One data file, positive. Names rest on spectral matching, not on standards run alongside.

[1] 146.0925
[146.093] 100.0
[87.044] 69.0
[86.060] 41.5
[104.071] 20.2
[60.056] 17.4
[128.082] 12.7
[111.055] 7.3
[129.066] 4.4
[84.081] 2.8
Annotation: [M+H]+ of 4-guanidinobutanoic acid (C5H11N3O2); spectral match. N=C(N)NCCCC(=O)O Stereochemistry is not determined. (Organic acids and derivatives > Carboxylic acids and derivatives). RT = 20 s.
Annotated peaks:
  86.060 = C4H8NO+
  87.044 = C4H7O2+ from *CCCC(=O)O
  104.071 = C4H10NO2+
  111.055 = C5H7N2O+
  128.082 = C5H10N3O+
  129.066 = C5H9N2O2+
  146.093 = C5H12N3O2+ (precursor)

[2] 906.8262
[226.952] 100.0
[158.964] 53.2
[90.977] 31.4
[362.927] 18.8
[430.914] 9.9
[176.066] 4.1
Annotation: Unknown. RT = 21 s

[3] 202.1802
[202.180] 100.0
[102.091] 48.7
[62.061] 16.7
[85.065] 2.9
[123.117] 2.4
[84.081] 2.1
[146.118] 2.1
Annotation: 4-Hydroxy-1-(2-hydroxyethyl)-2,2,6,6-tetramethylpiperidine, C11H23NO2, [M+H]+, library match (level 2). SMILES CC1(C)CC(O)CC(C)(C)N1CCO Regioisomers cannot be ruled out by MS2. RT = 22 s.
Annotated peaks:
  62.061 = C2H8NO+
  84.081 = C5H10N+ tetrahydropyridinium (piperidine type)
  85.065 = C5H9O+
  102.091 = C5H12NO+
  123.117 = C9H15+
  146.118 = C7H16NO2+
  202.180 = C11H24NO2+ (precursor)

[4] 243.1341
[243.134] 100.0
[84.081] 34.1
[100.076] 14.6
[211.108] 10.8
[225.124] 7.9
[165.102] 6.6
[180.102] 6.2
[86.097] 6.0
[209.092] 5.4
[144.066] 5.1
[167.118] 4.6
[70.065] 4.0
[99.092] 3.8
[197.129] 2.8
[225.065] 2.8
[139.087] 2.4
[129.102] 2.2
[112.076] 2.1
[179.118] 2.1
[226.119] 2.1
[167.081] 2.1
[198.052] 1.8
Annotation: C11H19N2O4+; most likely C11H18N2O4 as [M+H]+. No structure assigned. Likely class: Carboxylic acids and derivatives. RT = 23 s.
Annotated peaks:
  70.065 = C4H8N+
  84.081 = C5H10N+
  86.097 = C5H12N+
  99.092 = C5H11N2+
  100.076 = C5H10NO+
  112.076 = C6H10NO+
  129.102 = C6H13N2O+
  139.087 = C7H11N2O+
  144.066 = C6H10NO3+
  165.102 = C9H13N2O+
  167.081 = C8H11N2O2+
  167.118 = C9H15N2O+
  179.118 = C10H15N2O+
  180.102 = C10H14NO2+
  197.129 = C10H17N2O2+
  209.092 = C10H13N2O3+
  211.108 = C10H15N2O3+
  225.124 = C11H17N2O3+
  243.134 = C11H19N2O4+ (precursor)

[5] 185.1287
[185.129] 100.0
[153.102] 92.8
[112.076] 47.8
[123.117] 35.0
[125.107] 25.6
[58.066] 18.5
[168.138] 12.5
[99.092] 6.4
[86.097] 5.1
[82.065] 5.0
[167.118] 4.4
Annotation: Ion formula C9H17N2O2+; adduct and structure open. RT = 25 s.
Annotated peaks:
  58.066 = C3H8N+
  82.065 = C5H8N+
  86.097 = C5H12N+
  99.092 = C5H11N2+
  112.076 = C6H10NO+
  125.107 = C7H13N2+
  153.102 = C8H13N2O+
  167.118 = C9H15N2O+
  185.129 = C9H17N2O2+ (precursor)

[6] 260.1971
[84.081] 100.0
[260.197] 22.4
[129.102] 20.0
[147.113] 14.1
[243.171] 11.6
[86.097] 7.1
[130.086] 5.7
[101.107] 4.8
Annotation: C12H25N3O3, seen as [M+H]+. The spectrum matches H-Lys-Leu-OH, CC(C)CC(NC(=O)C(N)CCCCN)C(=O)O (MSI level 2). Alternative with the same formula: Lysyl-Isoleucine (CCC(C)C(NC(=O)C(N)CCCCN)C(=O)O). Compound class: Organic acids and derivatives > Carboxylic acids and derivatives. RT = 25 s.
Annotated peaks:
  84.081 = C5H10N+
  86.097 = C5H12N+
  101.107 = C5H13N2+
  129.102 = C6H13N2O+
  130.086 = C6H12NO2+
  147.113 = C6H15N2O2+
  243.171 = C12H23N2O3+
  260.197 = C12H26N3O3+ (precursor)

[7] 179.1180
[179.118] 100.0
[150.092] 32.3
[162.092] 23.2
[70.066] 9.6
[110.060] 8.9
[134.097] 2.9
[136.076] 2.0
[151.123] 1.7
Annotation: Ion formula C10H15N2O+; adduct and structure open. RT = 25 s.
Annotated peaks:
  70.066 = C4H8N+
  110.060 = C6H8NO+
  134.097 = C9H12N+
  136.076 = C8H10NO+
  150.092 = C9H12NO+
  151.123 = C9H15N2+
  162.092 = C10H12NO+
  179.118 = C10H15N2O+ (precursor)

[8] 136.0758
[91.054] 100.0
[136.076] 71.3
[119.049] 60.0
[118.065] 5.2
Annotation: Ion formula C8H10NO+; adduct and structure open. RT = 27 s.
Annotated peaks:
  91.054 = C7H7+
  118.065 = C8H8N+
  119.049 = C8H7O+
  136.076 = C8H10NO+ (precursor)

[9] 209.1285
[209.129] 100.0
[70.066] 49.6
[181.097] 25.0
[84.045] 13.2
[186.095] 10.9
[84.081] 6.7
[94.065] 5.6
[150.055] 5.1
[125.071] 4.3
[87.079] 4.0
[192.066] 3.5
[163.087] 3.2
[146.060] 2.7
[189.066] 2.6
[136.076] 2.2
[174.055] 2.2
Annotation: Ion formula C11H17N2O2+; adduct and structure open. RT = 28 s.
Annotated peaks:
  70.066 = C4H8N+
  84.045 = C4H6NO+
  84.081 = C5H10N+
  94.065 = C6H8N+
  125.071 = C6H9N2O+
  136.076 = C8H10NO+
  146.060 = C9H8NO+
  150.055 = C8H8NO2+
  163.087 = C9H11N2O+
  181.097 = C9H13N2O2+
  209.129 = C11H17N2O2+ (precursor)

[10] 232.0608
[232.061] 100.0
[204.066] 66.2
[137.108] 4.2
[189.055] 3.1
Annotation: Ion formula probably C12H10NO4+. RT = 28 s.
Annotated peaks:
  189.055 = C11H9O3+
  204.066 = C11H10NO3+
  232.061 = C12H10NO4+ (precursor)

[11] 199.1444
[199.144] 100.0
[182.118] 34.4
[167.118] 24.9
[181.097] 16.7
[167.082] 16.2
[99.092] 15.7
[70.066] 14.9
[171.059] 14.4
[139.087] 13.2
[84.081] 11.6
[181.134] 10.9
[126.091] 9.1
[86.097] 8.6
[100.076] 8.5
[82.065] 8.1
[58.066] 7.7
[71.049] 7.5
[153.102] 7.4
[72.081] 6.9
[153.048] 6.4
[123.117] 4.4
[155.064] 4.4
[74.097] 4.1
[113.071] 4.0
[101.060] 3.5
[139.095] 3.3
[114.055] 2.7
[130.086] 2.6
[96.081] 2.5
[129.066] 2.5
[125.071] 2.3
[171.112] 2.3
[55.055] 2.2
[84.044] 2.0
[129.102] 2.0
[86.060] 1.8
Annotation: Ion formula C10H19N2O2+; adduct and structure open. RT = 32 s.
Annotated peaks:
  55.055 = C4H7+
  58.066 = C3H8N+
  70.066 = C4H8N+
  71.049 = C4H7O+
  72.081 = C4H10N+
  74.097 = C4H12N+
  82.065 = C5H8N+
  84.044 = C4H6NO+
  84.081 = C5H10N+
  86.060 = C4H8NO+
  86.097 = C5H12N+
  96.081 = C6H10N+
  99.092 = C5H11N2+
  100.076 = C5H10NO+
  101.060 = C5H9O2+
  113.071 = C5H9N2O+
  114.055 = C5H8NO2+
  123.117 = C9H15+
  125.071 = C6H9N2O+
  126.091 = C7H12NO+
  129.066 = C5H9N2O2+
  129.102 = C6H13N2O+
  130.086 = C6H12NO2+
  139.087 = C7H11N2O+
  153.102 = C8H13N2O+
  167.118 = C9H15N2O+
  171.112 = C8H15N2O2+
  181.134 = C10H17N2O+
  182.118 = C10H16NO2+
  199.144 = C10H19N2O2+ (precursor)

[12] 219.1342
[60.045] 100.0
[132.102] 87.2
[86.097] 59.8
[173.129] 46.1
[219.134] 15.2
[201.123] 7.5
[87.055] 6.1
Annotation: Neutral formula C9H18N2O4 ([M+H]+); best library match Serylleucine, SMILES CC(C)CC(NC(=O)C(N)CO)C(=O)O. Regioisomers cannot be ruled out by MS2. Belongs to Carboxylic acids and derivatives. RT = 33 s.
Annotated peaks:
  60.045 = C2H6NO+
  86.097 = C5H12N+
  87.055 = C3H7N2O+
  132.102 = C6H14NO2+
  173.129 = C8H17N2O2+
  201.123 = C9H17N2O3+
  219.134 = C9H19N2O4+ (precursor)

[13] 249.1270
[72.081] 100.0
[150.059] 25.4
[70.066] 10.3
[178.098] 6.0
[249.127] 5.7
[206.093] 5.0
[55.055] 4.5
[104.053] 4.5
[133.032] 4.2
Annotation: [M+H]+ of C10H20N2O3S; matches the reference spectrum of CSCCC(NC(=O)C(N)C(C)C)C(=O)O. (Carboxylic acids and derivatives). RT = 33 s.
Annotated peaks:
  55.055 = C4H7+
  70.066 = C4H8N+
  72.081 = C4H10N+ valine immonium
  104.053 = C4H10NS+
  133.032 = C5H9O2S+ from *C(CCSC)C(=O)O
  150.059 = C5H12NO2S+ from *NC(CCSC)C(=O)O
  249.127 = C10H21N2O3S+ (precursor)

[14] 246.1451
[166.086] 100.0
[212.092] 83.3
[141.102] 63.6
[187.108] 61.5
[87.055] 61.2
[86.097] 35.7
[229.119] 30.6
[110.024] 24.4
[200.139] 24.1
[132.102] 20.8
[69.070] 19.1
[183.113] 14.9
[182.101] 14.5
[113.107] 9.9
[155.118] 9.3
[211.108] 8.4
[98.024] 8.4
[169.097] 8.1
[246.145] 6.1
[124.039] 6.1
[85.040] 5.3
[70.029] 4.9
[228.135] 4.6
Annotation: C10H20N3O4+; most likely C10H19N3O4 as [M+H]+. No structure assigned. Likely class: Carboxylic acids and derivatives. RT = 34 s.
Possible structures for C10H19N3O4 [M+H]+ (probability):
  18% Asparaginyl-Isoleucine, CCC(C)C(NC(=O)C(N)CC(N)=O)C(=O)O
  4% Asn-Leu, CC(C)CC(NC(=O)C(N)CC(N)=O)C(=O)O
  78% something else
Annotated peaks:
  69.070 = C5H9+
  70.029 = C3H4NO+
  85.040 = C3H5N2O+
  86.097 = C5H12N+
  87.055 = C3H7N2O+
  98.024 = C4H4NO2+
  110.024 = C5H4NO2+
  113.107 = C6H13N2+
  124.039 = C6H6NO2+
  132.102 = C6H14NO2+
  141.102 = C7H13N2O+
  155.118 = C8H15N2O+
  166.086 = C9H12NO2+
  169.097 = C8H13N2O2+
  183.113 = C9H15N2O2+
  187.108 = C8H15N2O3+
  200.139 = C9H18N3O2+
  211.108 = C10H15N2O3+
  228.135 = C10H18N3O3+
  229.119 = C10H17N2O4+
  246.145 = C10H20N3O4+ (precursor)

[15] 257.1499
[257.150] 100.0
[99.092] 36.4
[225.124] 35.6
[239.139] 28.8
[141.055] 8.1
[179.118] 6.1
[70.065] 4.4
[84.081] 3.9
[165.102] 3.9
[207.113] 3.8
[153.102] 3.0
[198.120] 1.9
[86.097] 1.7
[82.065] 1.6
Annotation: Ion formula C12H21N2O4+; adduct and structure open. RT = 35 s.
Annotated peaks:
  70.065 = C4H8N+
  82.065 = C5H8N+
  84.081 = C5H10N+
  86.097 = C5H12N+
  99.092 = C5H11N2+
  141.055 = C7H9O3+
  153.102 = C8H13N2O+
  165.102 = C9H13N2O+
  179.118 = C10H15N2O+
  207.113 = C11H15N2O2+
  225.124 = C11H17N2O3+
  239.139 = C12H19N2O3+
  257.150 = C12H21N2O4+ (precursor)

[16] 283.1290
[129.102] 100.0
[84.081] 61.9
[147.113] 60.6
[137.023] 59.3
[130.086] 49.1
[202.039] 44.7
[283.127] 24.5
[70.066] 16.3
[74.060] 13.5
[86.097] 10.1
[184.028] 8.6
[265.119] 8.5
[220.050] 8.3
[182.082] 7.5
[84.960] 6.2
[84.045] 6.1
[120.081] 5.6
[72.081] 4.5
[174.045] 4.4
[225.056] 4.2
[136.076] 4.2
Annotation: C13H19N2O5+; most likely C13H18N2O5 as [M+H]+. No structure assigned. RT = 35 s.
Possible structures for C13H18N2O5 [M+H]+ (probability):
  31% 6-amino-2-[(2,3-dihydroxybenzoyl)amino]hexanoic acid, NCCCCC(NC(=O)c1cccc(O)c1O)C(=O)O
  3% 2-amino-6-[(2,3-dihydroxybenzoyl)amino]hexanoic acid, NC(CCCCNC(=O)c1cccc(O)c1O)C(=O)O
  3% NCCCCC(NC(=O)c1ccc(O)cc1O)C(=O)O (in silico)
  63% something else
Annotated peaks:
  70.066 = C4H8N+
  72.081 = C4H10N+
  74.060 = C3H8NO+
  84.045 = C4H6NO+
  84.081 = C5H10N+
  86.097 = C5H12N+
  120.081 = C8H10N+
  129.102 = C6H13N2O+
  130.086 = C6H12NO2+
  136.076 = C8H10NO+
  137.023 = C7H5O3+
  147.113 = C6H15N2O2+
  182.082 = C9H12NO3+
  265.119 = C13H17N2O4+
  283.127 = C13H19N2O5+ (precursor)

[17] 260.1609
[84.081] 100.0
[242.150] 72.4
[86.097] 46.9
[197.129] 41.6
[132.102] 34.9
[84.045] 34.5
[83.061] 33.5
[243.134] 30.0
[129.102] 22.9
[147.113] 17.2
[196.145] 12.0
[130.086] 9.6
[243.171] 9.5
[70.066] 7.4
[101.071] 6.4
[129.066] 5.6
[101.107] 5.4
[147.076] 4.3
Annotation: C11H22N3O4+; most likely C11H21N3O4 as [M+H]+. No structure assigned. Likely class: Carboxylic acids and derivatives. RT = 36 s.
Annotated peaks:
  70.066 = C4H8N+
  83.061 = C4H7N2+
  84.045 = C4H6NO+
  84.081 = C5H10N+
  86.097 = C5H12N+
  101.071 = C4H9N2O+
  101.107 = C5H13N2+
  129.066 = C5H9N2O2+
  129.102 = C6H13N2O+
  130.086 = C6H12NO2+
  132.102 = C6H14NO2+
  147.076 = C5H11N2O3+
  147.113 = C6H15N2O2+
  196.145 = C10H18N3O+
  197.129 = C10H17N2O2+
  242.150 = C11H20N3O3+
  243.134 = C11H19N2O4+

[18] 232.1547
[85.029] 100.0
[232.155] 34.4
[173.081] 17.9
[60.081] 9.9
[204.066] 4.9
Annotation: Lipid CAR 4:0 (C11H22NO4, [M]+), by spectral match. The spectrum gives chain length, not branching or attachment site. (acylcarnitine). RT = 37 s.
Annotated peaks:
  60.081 = C3H10N+
  85.029 = C4H5O2+
  173.081 = C8H13O4+
  232.155 = C11H22NO4+ (precursor)

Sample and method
Study organism: Bacteria
Instrument: Q Exactive
Strain: JB182
Study: Cheese culture extracts 20190516
Accession: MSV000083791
